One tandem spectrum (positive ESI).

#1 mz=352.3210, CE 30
# high [above 33% of base peak]
54.0762; 69.0698 [C5H9+]; 83.0852 [C6H11+]; 95.0852 [C7H11+]; 97.1010 [C7H13+]; 109.1007 [C8H13+]; 121.1018 [C9H13+]; 123.1170 [C9H15+]; 137.1339; 335.2946 [C22H39O2+ (loss of NH3)]
Result: Likely formula C22H38O2 ([M+NH4]+, ion C22H42NO2+). Observed at 219 s.
Possible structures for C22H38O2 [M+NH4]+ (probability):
  0.23 CCOC(=O)CC(C)CCC1C(C)=CCC2C(C)(C)CCCC12C
  0.77 none of these

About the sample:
MS platform: Thermo Orbitrap ID-X Tribrid
Sample: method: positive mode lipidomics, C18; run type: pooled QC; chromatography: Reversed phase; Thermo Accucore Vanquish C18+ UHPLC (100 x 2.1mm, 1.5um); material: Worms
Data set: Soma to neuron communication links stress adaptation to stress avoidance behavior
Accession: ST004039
